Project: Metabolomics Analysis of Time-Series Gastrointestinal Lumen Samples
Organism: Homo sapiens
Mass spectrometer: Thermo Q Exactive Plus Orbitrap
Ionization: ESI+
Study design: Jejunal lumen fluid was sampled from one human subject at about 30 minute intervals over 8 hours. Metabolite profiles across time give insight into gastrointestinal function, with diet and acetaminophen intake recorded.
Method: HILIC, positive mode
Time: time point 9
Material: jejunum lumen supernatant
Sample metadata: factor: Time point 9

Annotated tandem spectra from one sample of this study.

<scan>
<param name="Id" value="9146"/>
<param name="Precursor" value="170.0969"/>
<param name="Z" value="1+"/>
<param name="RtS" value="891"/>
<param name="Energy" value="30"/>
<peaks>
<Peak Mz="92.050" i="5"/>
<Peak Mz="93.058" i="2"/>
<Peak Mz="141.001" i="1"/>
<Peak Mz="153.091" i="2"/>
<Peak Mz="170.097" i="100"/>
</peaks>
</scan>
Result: Ion formula C12H12N+; adduct and structure open. Likely class: Benzene and substituted derivatives. Confidence 0.98.
Peak assignments: 92.050 C6H6N+; 93.058 C6H7N+•; 170.097 C12H12N+ (precursor)

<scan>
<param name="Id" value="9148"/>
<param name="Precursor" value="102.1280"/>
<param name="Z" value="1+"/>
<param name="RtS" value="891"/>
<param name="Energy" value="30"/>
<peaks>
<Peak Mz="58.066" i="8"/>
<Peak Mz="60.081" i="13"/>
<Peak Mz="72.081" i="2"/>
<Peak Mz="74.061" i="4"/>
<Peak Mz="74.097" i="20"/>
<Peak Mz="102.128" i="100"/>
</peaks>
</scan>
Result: Ion formula C6H16N+; adduct and structure open. Confidence 1.00.
Peak assignments: 58.066 C3H8N+; 60.081 C3H10N+; 72.081 C4H10N+; 74.097 C4H12N+; 102.128 C6H16N+ (precursor)

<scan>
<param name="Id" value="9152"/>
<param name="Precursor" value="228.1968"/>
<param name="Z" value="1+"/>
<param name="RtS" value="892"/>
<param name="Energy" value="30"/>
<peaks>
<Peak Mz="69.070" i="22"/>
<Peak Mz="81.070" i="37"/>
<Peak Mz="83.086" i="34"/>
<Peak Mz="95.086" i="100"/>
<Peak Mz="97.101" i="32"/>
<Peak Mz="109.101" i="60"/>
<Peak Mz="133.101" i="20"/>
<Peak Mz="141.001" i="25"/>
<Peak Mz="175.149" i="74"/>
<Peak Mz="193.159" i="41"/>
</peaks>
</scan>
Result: Ion formula C13H26NO2+; adduct and structure open. Likely class: Fatty Acyls. Confidence 1.00.
Peak assignments: 69.070 C5H9+; 81.070 C6H9+; 83.086 C6H11+; 95.086 C7H11+; 97.101 C7H13+; 109.101 C8H13+; 133.101 C10H13+; 175.149 C13H19+; 193.159 C13H21O+

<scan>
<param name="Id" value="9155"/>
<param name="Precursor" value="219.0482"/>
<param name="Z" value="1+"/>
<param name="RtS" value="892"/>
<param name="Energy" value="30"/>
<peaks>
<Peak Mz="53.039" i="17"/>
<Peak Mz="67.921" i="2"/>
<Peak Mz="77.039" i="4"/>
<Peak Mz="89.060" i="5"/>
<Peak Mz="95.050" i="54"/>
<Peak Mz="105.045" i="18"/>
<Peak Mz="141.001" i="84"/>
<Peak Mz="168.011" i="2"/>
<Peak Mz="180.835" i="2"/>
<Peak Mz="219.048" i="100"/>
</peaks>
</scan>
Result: C12H11O2S+; most likely C12H10O2S as [M+H]+. No structure assigned. Confidence 1.00.
Peak assignments: 53.039 C4H5+; 77.039 C6H5+; 95.050 C6H7O+; 141.001 C6H5O2S+; 219.048 C12H11O2S+ (precursor)
Ranked candidates for C12H10O2S [M+H]+: Diphenylsulfone, O=S(=O)(c1ccccc1)c1ccccc1 (0.47); something else (0.53)

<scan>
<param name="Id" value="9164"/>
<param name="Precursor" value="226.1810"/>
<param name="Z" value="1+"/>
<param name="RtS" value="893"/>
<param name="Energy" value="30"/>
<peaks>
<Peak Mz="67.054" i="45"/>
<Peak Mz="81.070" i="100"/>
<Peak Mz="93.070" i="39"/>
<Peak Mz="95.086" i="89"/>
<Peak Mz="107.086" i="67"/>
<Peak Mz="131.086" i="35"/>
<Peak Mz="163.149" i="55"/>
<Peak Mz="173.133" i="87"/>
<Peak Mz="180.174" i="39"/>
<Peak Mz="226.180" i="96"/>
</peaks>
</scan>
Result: Ion formula C13H24NO2+; adduct and structure open. Confidence 1.00.
Peak assignments: 67.054 C5H7+; 81.070 C6H9+; 93.070 C7H9+; 95.086 C7H11+; 107.086 C8H11+; 131.086 C10H11+; 163.149 C12H19+; 173.133 C13H17+; 180.174 C12H22N+; 226.180 C13H24NO2+ (precursor)

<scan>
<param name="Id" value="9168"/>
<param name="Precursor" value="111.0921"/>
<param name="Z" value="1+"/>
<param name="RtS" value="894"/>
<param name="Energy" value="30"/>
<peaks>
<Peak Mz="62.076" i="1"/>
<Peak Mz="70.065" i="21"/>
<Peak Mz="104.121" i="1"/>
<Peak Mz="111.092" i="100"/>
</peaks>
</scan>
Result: Ion formula C6H11N2+; adduct and structure open. Confidence 0.99.
Peak assignments: 70.065 C4H8N+; 111.092 C6H11N2+ (precursor)

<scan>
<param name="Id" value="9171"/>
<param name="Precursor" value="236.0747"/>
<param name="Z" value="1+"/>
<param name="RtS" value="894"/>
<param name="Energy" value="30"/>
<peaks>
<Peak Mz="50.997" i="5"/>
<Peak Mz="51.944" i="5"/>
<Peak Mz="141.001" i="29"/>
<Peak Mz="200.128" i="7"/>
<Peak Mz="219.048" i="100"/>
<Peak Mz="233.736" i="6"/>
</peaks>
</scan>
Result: Ion formula C12H14NO2S+; adduct and structure open. Confidence 0.97.
Peak assignments: 141.001 C6H5O2S+; 219.048 C12H11O2S+

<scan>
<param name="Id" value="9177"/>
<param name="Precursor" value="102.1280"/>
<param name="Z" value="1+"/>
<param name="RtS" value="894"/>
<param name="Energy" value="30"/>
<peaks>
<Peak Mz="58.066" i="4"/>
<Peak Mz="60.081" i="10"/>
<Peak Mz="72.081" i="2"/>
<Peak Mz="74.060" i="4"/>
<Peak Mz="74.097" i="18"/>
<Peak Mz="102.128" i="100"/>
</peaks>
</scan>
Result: Ion formula C6H16N+; adduct and structure open. Confidence 1.00.
Peak assignments: 58.066 C3H8N+; 60.081 C3H10N+; 72.081 C4H10N+; 74.097 C4H12N+; 102.128 C6H16N+ (precursor)

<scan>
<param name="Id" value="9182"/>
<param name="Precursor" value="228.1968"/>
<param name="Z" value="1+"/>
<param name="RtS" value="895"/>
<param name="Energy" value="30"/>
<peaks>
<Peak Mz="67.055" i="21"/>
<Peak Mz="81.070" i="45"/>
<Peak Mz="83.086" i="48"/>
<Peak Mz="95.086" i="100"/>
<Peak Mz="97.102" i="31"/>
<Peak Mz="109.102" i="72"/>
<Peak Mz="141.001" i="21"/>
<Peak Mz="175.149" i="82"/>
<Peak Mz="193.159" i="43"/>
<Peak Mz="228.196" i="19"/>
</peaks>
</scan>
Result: Ion formula C13H26NO2+; adduct and structure open. Likely class: Fatty Acyls. Confidence 1.00.
Peak assignments: 67.055 C5H7+; 81.070 C6H9+; 83.086 C6H11+; 95.086 C7H11+; 97.102 C7H13+; 109.102 C8H13+; 175.149 C13H19+; 193.159 C13H21O+; 228.196 C13H26NO2+ (precursor)

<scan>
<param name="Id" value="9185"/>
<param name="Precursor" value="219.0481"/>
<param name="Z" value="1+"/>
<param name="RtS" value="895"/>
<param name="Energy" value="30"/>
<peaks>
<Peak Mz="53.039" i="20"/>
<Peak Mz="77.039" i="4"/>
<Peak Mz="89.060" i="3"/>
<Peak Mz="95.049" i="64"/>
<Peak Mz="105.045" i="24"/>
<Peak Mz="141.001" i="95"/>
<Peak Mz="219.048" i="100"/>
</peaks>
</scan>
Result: Ion formula C12H11O2S+; adduct and structure open. Confidence 1.00.
Peak assignments: 53.039 C4H5+; 77.039 C6H5+; 95.049 C6H7O+; 141.001 C6H5O2S+; 219.048 C12H11O2S+ (precursor)

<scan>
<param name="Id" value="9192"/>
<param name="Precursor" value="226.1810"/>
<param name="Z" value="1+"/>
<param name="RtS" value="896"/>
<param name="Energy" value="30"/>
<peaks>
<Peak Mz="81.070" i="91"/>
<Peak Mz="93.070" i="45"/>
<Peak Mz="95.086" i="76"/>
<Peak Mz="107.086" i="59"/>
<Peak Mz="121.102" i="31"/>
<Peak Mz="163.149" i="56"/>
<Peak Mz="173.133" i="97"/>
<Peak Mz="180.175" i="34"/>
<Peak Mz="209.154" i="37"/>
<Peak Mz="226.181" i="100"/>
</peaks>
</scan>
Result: Ion formula C13H24NO2+; adduct and structure open. Confidence 1.00.
Peak assignments: 81.070 C6H9+; 93.070 C7H9+; 95.086 C7H11+; 107.086 C8H11+; 121.102 C9H13+; 163.149 C12H19+; 173.133 C13H17+; 180.175 C12H22N+; 209.154 C13H21O2+; 226.181 C13H24NO2+ (precursor)

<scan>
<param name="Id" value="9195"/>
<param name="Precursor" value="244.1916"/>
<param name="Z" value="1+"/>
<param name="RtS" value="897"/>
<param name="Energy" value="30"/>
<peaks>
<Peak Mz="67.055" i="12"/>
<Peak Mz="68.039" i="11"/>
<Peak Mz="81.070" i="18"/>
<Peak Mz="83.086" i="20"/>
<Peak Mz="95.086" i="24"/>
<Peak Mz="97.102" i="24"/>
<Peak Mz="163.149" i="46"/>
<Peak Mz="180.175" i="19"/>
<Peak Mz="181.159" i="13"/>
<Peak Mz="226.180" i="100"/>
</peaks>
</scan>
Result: C13H26NO3+; most likely C13H25NO3 as [M+H]+. No structure assigned. Confidence 0.95.
Peak assignments: 67.055 C5H7+; 81.070 C6H9+; 83.086 C6H11+; 95.086 C7H11+; 97.102 C7H13+; 163.149 C12H19+; 180.175 C12H22N+; 181.159 C12H21O+; 226.180 C13H24NO2+
Ranked candidates for C13H25NO3 [M+H]+: 12-formamidododecanoic acid, O=CNCCCCCCCCCCCC(=O)O (0.16); N-Undecanoylglycine, CCCCCCCCCCC(=O)NCC(=O)O (0.09); 13-amino-13-oxotridecanoic acid, NC(=O)CCCCCCCCCCCC(=O)O (in silico) (0.03); something else (0.72)

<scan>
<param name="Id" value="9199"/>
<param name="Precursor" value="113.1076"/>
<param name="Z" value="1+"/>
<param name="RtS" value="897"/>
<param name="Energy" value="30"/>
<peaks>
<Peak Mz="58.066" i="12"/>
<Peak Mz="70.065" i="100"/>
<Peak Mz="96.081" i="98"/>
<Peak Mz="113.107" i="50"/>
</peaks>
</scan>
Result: C6H13N2+; most likely C6H12N2 as [M+H]+. No structure assigned. Confidence 0.96.
Peak assignments: 58.066 C3H8N+; 70.065 C4H8N+; 96.081 C6H10N+; 113.107 C6H13N2+ (precursor)

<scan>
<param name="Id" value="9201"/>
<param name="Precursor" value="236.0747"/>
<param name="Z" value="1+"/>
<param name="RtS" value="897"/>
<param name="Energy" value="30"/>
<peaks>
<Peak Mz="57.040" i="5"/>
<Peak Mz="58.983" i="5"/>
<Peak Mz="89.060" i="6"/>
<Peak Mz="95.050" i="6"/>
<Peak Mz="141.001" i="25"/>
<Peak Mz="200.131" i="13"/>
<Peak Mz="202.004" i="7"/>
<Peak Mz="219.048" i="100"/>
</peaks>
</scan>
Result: [M+NH4]+ of C12H10O2S: Diphenylsulfone, O=S(=O)(c1ccccc1)c1ccccc1. Confidence 0.93.
Peak assignments: 95.050 C6H7O+; 141.001 C6H5O2S+; 219.048 C12H11O2S+
Ranked candidates for C12H10O2S [M+NH4]+: Diphenylsulfone, O=S(=O)(c1ccccc1)c1ccccc1 (0.93); something else (0.07)

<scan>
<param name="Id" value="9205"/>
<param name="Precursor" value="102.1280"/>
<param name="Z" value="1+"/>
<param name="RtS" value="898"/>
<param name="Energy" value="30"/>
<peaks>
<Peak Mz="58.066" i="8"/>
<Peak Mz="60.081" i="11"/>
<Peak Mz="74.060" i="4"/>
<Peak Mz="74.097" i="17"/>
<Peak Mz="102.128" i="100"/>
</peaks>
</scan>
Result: Ion formula C6H16N+; adduct and structure open. Likely class: Organonitrogen compounds. Confidence 1.00.
Peak assignments: 58.066 C3H8N+; 60.081 C3H10N+; 74.097 C4H12N+; 102.128 C6H16N+ (precursor)

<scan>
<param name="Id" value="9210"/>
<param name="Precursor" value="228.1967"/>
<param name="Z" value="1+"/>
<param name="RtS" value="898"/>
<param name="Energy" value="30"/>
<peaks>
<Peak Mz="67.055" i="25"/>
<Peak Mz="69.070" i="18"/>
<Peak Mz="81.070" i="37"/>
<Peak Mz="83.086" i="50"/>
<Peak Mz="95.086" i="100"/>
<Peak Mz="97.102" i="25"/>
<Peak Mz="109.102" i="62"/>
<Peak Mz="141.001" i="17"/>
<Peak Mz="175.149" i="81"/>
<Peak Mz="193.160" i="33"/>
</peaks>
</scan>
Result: Ion formula C13H26NO2+; adduct and structure open. Confidence 1.00.
Peak assignments: 67.055 C5H7+; 69.070 C5H9+; 81.070 C6H9+; 83.086 C6H11+; 95.086 C7H11+; 97.102 C7H13+; 109.102 C8H13+; 175.149 C13H19+

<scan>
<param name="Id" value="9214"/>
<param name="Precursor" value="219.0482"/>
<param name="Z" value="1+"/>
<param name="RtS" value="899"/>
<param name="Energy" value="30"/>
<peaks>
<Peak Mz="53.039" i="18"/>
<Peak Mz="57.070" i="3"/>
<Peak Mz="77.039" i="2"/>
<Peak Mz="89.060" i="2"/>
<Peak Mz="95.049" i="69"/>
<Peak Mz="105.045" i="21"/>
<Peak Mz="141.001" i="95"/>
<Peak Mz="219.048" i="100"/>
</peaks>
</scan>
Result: Ion formula C12H11O2S+; adduct and structure open. Confidence 1.00.
Peak assignments: 53.039 C4H5+; 95.049 C6H7O+; 141.001 C6H5O2S+; 219.048 C12H11O2S+ (precursor)

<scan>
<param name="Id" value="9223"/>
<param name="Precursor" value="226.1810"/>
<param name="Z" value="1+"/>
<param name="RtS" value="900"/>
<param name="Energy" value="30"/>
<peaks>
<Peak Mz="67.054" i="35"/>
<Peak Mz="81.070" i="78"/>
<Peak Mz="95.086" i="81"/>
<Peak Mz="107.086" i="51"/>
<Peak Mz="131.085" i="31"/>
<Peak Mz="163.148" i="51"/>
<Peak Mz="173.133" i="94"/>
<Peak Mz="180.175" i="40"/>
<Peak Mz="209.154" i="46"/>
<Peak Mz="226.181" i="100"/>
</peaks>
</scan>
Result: Ion formula C13H24NO2+; adduct and structure open. Confidence 1.00.
Peak assignments: 67.054 C5H7+; 81.070 C6H9+; 95.086 C7H11+; 107.086 C8H11+; 131.085 C10H11+; 163.148 C12H19+; 173.133 C13H17+; 180.175 C12H22N+; 209.154 C13H21O2+; 226.181 C13H24NO2+ (precursor)

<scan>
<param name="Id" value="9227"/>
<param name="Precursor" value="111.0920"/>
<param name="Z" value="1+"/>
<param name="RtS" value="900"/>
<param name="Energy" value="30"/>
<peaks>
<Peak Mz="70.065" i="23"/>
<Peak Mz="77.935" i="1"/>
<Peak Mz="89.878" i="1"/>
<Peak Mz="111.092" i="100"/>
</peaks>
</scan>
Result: Ion formula C6H11N2+; adduct and structure open. Confidence 0.99.
Peak assignments: 70.065 C4H8N+; 111.092 C6H11N2+ (precursor)
